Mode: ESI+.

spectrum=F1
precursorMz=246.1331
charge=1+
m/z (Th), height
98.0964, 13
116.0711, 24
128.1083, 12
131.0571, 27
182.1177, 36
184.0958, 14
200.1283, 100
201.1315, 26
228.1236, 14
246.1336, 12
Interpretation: Ion formula C11H20NO5+; adduct and structure open. Retention time: 24 s.
Ranked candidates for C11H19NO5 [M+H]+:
  CC(C)CC(C(=O)O)N1CC(O)CC1C(=O)O (11%)
  something else (89%)
Fragment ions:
  246.1336 = precursor
  228.1236 = C11H18NO4+ (H2O lost)
  200.1283 = C10H18NO3+ (CH2O2 lost)
  184.0958 = C9H14NO3+ (C2H6O2 lost)
  182.1177 = C10H16NO2+ (CH2O2 + H2O lost)
  116.0711 = C5H10NO2+
  98.0964 = C6H12N+

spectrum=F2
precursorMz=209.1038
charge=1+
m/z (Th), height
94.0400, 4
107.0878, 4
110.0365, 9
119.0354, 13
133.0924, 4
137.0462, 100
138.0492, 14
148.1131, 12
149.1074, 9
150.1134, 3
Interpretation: Likely formula C9H12N4O2 ([M+H]+, ion C9H13N4O2+). Class: Imidazopyrimidines. Retention time: 33 s.
Fragment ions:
  137.0462 = C5H5N4O+ (C4H8O lost)
  119.0354 = C5H3N4+ (C4H10O2 lost)

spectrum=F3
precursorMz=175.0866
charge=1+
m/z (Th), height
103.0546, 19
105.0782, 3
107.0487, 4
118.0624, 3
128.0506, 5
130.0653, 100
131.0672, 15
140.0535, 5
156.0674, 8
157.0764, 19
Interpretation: Likely formula C10H10N2O ([M+H]+, ion C10H11N2O+). Retention time: 50 s.
Ranked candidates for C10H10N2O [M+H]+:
  2-amino-1-(1H-indol-3-yl)ethanone, NCC(=O)c1c[nH]c2ccccc12 (16%)
  something else (84%)
Fragment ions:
  157.0764 = C10H9N2+ (H2O lost)
  130.0653 = C9H8N+ (CH3NO lost)
  128.0506 = C9H6N+ (CH5NO lost)
  103.0546 = C8H7+ (C2H4N2O lost)

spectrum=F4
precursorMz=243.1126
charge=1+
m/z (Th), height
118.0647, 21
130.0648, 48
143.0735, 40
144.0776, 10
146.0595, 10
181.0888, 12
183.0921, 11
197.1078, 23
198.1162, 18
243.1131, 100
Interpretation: Ion formula C14H15N2O2+; adduct and structure open. Retention time: 107 s.
Fragment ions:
  243.1131 = precursor
  198.1162 = C13H14N2+•
  197.1078 = C13H13N2+ (CH2O2 lost)
  183.0921 = C12H11N2+ (C2H4O2 lost)
  181.0888 = C13H11N+•
  146.0595 = C9H8NO+ (C5H7NO lost)
  143.0735 = C10H9N+•
  130.0648 = C9H8N+
  118.0647 = C8H8N+

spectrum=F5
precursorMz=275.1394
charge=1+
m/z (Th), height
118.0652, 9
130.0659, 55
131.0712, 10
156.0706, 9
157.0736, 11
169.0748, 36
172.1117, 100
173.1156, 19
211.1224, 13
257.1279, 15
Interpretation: Likely formula C15H18N2O3 ([M+H]+, ion C15H19N2O3+). Retention time: 175 s.
Fragment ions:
  257.1279 = C15H17N2O2+ (H2O lost)
  211.1224 = C14H15N2+ (CH2O2 + H2O lost)
  172.1117 = C12H14N+
  169.0748 = C11H9N2+
  130.0659 = C9H8N+
  118.0652 = C8H8N+

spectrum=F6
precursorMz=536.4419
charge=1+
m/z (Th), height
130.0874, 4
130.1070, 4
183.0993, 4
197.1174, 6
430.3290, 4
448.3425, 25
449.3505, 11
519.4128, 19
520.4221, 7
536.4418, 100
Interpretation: Likely formula C31H57N3O4 ([M+H]+, ion C31H58N3O4+). Retention time: 222 s.
Ranked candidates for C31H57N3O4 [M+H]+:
  CC(CCC(=O)NCCCNCCCCN)C1CCC2C3C(O)C(O)C4CC(O)CCC4(C)C3CCC12C (in silico) (14%)
  CC(CCC(=O)NCCCCNCCCN)C1CCC2C3C(O)C(O)C4CC(O)CCC4(C)C3CCC12C (in silico) (6%)
  something else (80%)
Fragment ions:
  536.4418 = precursor
  520.4221 = C31H56N2O4+•
  519.4128 = C31H55N2O4+ (NH3 lost)
  449.3505 = C27H47NO4+•
  448.3425 = C27H46NO4+ (C4H12N2 lost)
  197.1174 = C11H17O3+
  183.0993 = C8H13N3O2+•
  130.0874 = C6H12NO2+

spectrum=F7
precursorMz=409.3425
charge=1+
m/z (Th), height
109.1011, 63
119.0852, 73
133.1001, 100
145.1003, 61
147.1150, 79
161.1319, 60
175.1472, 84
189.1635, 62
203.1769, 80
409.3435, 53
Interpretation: Best ion formula, uncertain: C24H45N2O3+. This ion alone may not settle the call. Retention time: 500 s.
Fragment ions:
  409.3435 = precursor
  203.1769 = C10H23N2O2+
  189.1635 = C14H21+
  175.1472 = C13H19+
  161.1319 = C12H17+
  145.1003 = C11H13+
  133.1001 = C10H13+
  119.0852 = C9H11+
  109.1011 = C8H13+

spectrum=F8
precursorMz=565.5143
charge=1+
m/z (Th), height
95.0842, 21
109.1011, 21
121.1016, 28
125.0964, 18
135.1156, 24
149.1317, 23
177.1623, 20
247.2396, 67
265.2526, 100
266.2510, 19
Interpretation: Ion formula C36H69O4+; adduct and structure open. Class: Fatty Acyls. Retention time: 507 s.
Fragment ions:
  265.2526 = C18H33O+
  149.1317 = C11H17+
  125.0964 = C8H13O+
  121.1016 = C9H13+
  109.1011 = C8H13+

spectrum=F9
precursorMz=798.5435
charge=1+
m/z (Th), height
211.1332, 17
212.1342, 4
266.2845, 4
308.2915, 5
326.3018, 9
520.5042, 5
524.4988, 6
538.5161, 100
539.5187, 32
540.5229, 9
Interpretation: Likely formula C40H80NO12P ([M+H]+, ion C40H81NO12P+). Retention time: 519 s.
Fragment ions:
  538.5161 = C34H68NO3+
  211.1332 = C12H19O3+

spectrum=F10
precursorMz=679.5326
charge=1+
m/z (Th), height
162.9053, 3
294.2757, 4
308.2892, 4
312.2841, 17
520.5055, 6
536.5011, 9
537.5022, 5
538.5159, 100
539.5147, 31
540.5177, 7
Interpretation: [M+H]+ of PE-Cer 34:0;O3, C36H75N2O7P. Retention time: 554 s.
Fragment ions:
  539.5147 = C33H67N2O3+
  538.5159 = C34H68NO3+
  536.5011 = C34H66NO3+
  520.5055 = C34H66NO2+

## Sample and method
Species: Mus musculus
Instrument: impact
Run details: method: C18 RP-UHPLC, Bruker Maxis Impact, positive ESI; material: caecum tissue; health: healthy; extract: methanol-water (1:1)
Title: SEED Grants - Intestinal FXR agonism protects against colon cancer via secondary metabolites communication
